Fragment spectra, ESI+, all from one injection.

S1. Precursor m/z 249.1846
81.0707 100 C6H9+ (loss of C10H16O2)
249.1862 48 C16H25O2+ (precursor)
222.1867 44
79.0551 26 C6H7+ (loss of C10H18O2)
95.0863 23 C7H11+ (loss of C9H14O2)
109.1019 20 C8H13+ (loss of C8H12O2)
121.1020 20 C9H13+ (loss of C7H12O2)
135.1176 18 C10H15+ (loss of C6H10O2)
231.1429 17
87.0197 16
93.0706 15 C7H9+ (loss of C9H16O2)
67.0550 15 C5H7+ (loss of C11H18O2)
69.0707 15 C5H9+ (loss of C11H16O2)
170.0572 14
107.0863 12 C8H11+ (loss of C8H14O2)
83.0862 12 C6H11+ (loss of C10H14O2)
133.1021 10 C10H13+ (loss of C6H12O2)
204.1037 9
84.0454 9
111.0445 9 C6H7O2+ (loss of C10H18)
122.1050 9
123.1172 9 C9H15+ (loss of C7H10O2)
226.0465 9
231.1760 9 C16H23O+ (loss of H2O)
91.0548 8 C7H7+ (loss of C9H18O2)
83.0497 8 C5H7O+ (loss of C11H18O)
55.0550 8 C4H7+ (loss of C12H18O2)
203.1210 8
Annotation: Ion formula C16H25O2+; adduct and structure open. Retention 13.6 min.

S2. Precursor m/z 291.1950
291.1972 100 C18H27O3+ (precursor)
81.0704 89 C6H9+
214.0872 81
95.0861 76 C7H11+ (loss of C11H16O3)
109.1017 74 C8H13+ (loss of C10H14O3)
69.0705 73 C5H9+
256.0967 66
121.1013 62 C9H13+ (loss of C9H14O3)
135.1175 59 C10H15+ (loss of C8H12O3)
188.9677 51
158.0606 50
107.0862 48 C8H11+ (loss of C10H16O3)
93.0705 44 C7H9+ (loss of C11H18O3)
163.0752 44 C10H11O2+ (loss of C8H16O)
273.1859 43 C18H25O2+ (loss of H2O)
149.1322 42 C11H17+ (loss of C7H10O3)
133.1017 40 C10H13+ (loss of C8H14O3)
186.0559 37
231.0155 35
83.0860 34 C6H11+
147.1170 32 C11H15+ (loss of C7H12O3)
221.9260 32
91.0549 30 C7H7+
67.0550 30 C5H7+
145.1021 29 C11H13+ (loss of C7H14O3)
274.1089 29
109.0650 28 C7H9O+ (loss of C11H18O2)
166.0880 28
Annotation: Ion formula C18H27O3+; adduct and structure open. Retention 13.7 min.

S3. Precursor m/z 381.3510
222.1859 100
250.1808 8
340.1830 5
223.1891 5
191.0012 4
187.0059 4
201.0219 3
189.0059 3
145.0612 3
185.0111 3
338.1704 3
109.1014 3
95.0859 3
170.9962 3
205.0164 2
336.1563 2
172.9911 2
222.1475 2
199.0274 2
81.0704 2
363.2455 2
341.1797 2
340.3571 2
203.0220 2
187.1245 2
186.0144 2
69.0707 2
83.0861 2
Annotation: No confident match or formula. Retention 13.7 min.

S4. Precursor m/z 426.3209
408.3130 100 C24H42NO4+ (loss of H2O)
426.3267 27 C24H44NO5+ (precursor)
62.0609 27 C2H8NO+
380.3186 19 C23H42NO3+ (loss of CH2O2)
144.0659 14 C6H10NO3+
168.0661 14 C8H10NO3+
170.0810 12 C8H12NO3+
95.0859 10 C7H11+
186.0761 9 C8H12NO4+
57.0705 9 C4H9+
109.1015 6 C8H13+
85.0290 6 C4H5O2+
306.1469 6
81.0704 6 C6H9+
360.2897 5
385.3439 5
142.0501 4 C6H8NO3+
62.0889 4
71.0862 4
390.3013 4
165.0917 4
246.7286 4
101.0425 4
97.0648 4
Annotation: Ion formula C24H44NO5+; adduct and structure open. Retention 13.7 min.

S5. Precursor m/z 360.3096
118.0505 100 C4H8NO3+
342.3009 79 C20H40NO3+ (loss of H2O)
76.0403 43 C2H6NO2+
312.2903 42 C19H38NO2+ (loss of CH4O2)
95.0862 38 C7H11+
72.0452 38 C3H6NO+
88.0397 29 C3H6NO2+
81.0704 28 C6H9+
324.2898 24
296.2957 21 C19H38NO+ (loss of CH2O2 + H2O)
109.1018 20 C8H13+
57.0707 16 C4H9+
67.0550 15 C5H7+
126.0227 14
119.0859 13 C9H11+
83.0864 12 C6H11+
69.0705 11 C5H9+
97.1016 9 C7H13+
298.2749 9 C18H36NO2+ (loss of C2H6O2)
302.0883 8
55.0552 8 C4H7+
149.1318 8
71.0865 8 C5H11+
81.9968 7
121.1008 7 C9H13+
189.1974 7
70.0659 7 C4H8N+
Annotation: Likely formula C20H41NO4 ([M+H]+, ion C20H42NO4+). Class: Carboxylic acids and derivatives. Retention 13.7 min.
Candidates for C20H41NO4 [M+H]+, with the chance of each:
CCCCCCCCCCCCCCCC(O)C(CO)NCC(=O)O (in silico): 0.17
something else: 0.83

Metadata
Source given for the study: cereal vinegar sediment (food)
MS platform: Q Exactive HF-X
Method: positive mode, HSS T3, Q Exactive HF-X
Extract: 80% methanol
Material: cereal vinegar sediment
Dataset: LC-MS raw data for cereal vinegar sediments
Keywords: cereal vinegar sediment, LC-MS
MassIVE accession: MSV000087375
